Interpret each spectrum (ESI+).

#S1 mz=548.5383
224.236 2 C15H30N+
236.237 19 C16H30N+
252.268 4 C17H34N+
254.250 2 C16H32NO+
264.270 36 C18H34N+
282.277 5
312.321 1
518.532 4 C35H68NO+ (CH2O lost)
530.531 8 C36H68NO+ (H2O lost)
548.542 100 C36H70NO2+ precursor
Result: [M+H-H2O]+ of Cer 36:1;O2, C36H71NO3 (rule-based lipid annotation). It comes off at 7.4 min.

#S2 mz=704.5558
124.998 5
184.073 100 C5H15NO4P+
185.076 22
221.231 3
239.232 10
294.320 4
307.301 6 C21H39O+
313.276 94 C19H37O3+
392.294 64 C20H43NO4P+
393.247 4
436.274 9
436.298 6
563.545 41 C37H71O3+ (C2H8NO4P lost)
686.557 8
Result: [M+H]+ of PE O-34:1, C39H78NO7P. It comes off at 7.6 min.

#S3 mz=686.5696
109.097 2
161.134 3 C12H17+
287.233 9
313.251 13 C22H33O+
339.288 36 C21H39O3+
341.026 5
361.278 5
363.293 2
365.299 13
365.319 2
387.296 19
613.485 6 C39H65O5+ (C4H11N lost)
651.533 33 C43H71O4+ (H2O + NH3 lost)
651.561 5
669.548 78 C43H73O5+ (NH3 lost)
686.571 100 C43H76NO5+ precursor
Result: Ion formula C43H76NO5+; adduct and structure open. It comes off at 7.7 min.

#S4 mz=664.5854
252.269 5 C17H34N+
264.269 27 C18H34N+
282.281 4 C18H36NO+
337.275 10 C21H37O3+
339.291 20 C21H39O3+
365.307 11 C23H41O3+
367.322 10 C23H43O3+
565.568 4
616.604 9
628.605 27
629.551 69 C41H73O4+ (H2O + NH3 lost)
646.615 97
647.561 13 C41H75O5+ (NH3 lost)
664.595 100 C41H78NO5+ precursor
Result: The ion is best explained as C41H78NO5+. It comes off at 8.1 min.

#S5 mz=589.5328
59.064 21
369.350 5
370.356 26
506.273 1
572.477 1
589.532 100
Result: Ion formula C37H69N2O3+; adduct and structure open. This ion alone may not settle the call. It comes off at 8.2 min.

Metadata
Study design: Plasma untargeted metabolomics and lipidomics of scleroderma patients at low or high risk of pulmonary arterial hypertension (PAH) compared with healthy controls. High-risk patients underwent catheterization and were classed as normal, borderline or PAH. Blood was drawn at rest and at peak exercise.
Run type: pooled QC
Method: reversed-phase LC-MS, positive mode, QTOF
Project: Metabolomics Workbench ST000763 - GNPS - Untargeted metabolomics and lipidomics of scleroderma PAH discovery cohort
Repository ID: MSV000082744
